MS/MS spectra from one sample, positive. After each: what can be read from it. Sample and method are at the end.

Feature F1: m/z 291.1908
{70.0653, 45} (C4H8N+) / {84.0807, 10} (C5H10N+) / {86.0602, 54} (C4H8NO+) / {97.1013, 11} (C7H13+)
{114.0548, 42} (C5H8NO2+) / {116.0703, 69} (C5H10NO2+) / {131.0816, 89} (C5H11N2O2+) / {149.0919, 35} (C5H13N2O3+)
{273.1805, 33} (C13H25N2O4+ (loss of H2O)) / {291.1911, 100} (C13H27N2O5+ precursor)
Call: Likely formula C13H26N2O5 ([M+H]+, ion C13H27N2O5+). Class: Carboxylic acids and derivatives. Eluted at 3.5 min.
Chance of each structure for C13H26N2O5 [M+H]+: CCCCCC(O)CC(=O)N(O)CCCC(N)C(=O)O (in silico), p=16% | not listed, p=84%

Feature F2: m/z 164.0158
{92.0495, 6} (C6H6N+ (loss of C2OS)) / {109.0108, 26} (C6H5S+ (loss of C2HNO)) / {120.0436, 5} (C7H6NO+ (loss of CS)) / {136.0214, 17} (C7H6NS+ (loss of CO))
{137.0053, 6} (C7H5OS+ (loss of HCN)) / {164.0163, 100} (C8H6NOS+ precursor)
Call: Composition C8H6NOS+; not identified further. Eluted at 3.5 min.

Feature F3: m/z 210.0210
{109.0106, 7} (C6H5S+) / {136.0213, 19} (C7H6NS+ (loss of C2H2O3)) / {164.0161, 100} (C8H6NOS+ (loss of CH2O2)) / {165.0196, 10}
{192.0111, 25} (C9H6NO2S+ (loss of H2O)) / {210.0215, 64} (C9H8NO3S+ precursor)
Call: Likely formula C9H7NO3S ([M+H]+, ion C9H8NO3S+). Eluted at 3.6 min.
Chance of each structure for C9H7NO3S [M+H]+: 2-(2-oxo-1,3-benzothiazol-3-yl)acetic acid, O=C(O)Cn1c(=O)sc2ccccc21, p=17% | 2-(2-thiophen-2-yl-1,3-oxazol-4-yl)acetic acid, O=C(O)Cc1coc(-c2cccs2)n1, p=9% | not listed, p=74%

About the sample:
Species: Burkholderia cenocepacia
Mass spectrometer: impact II
Extract: C18 SPE
Medium: M9 minimal medium
Genotype: wild type
Method: positive mode, impact II
Strain: J2315
Data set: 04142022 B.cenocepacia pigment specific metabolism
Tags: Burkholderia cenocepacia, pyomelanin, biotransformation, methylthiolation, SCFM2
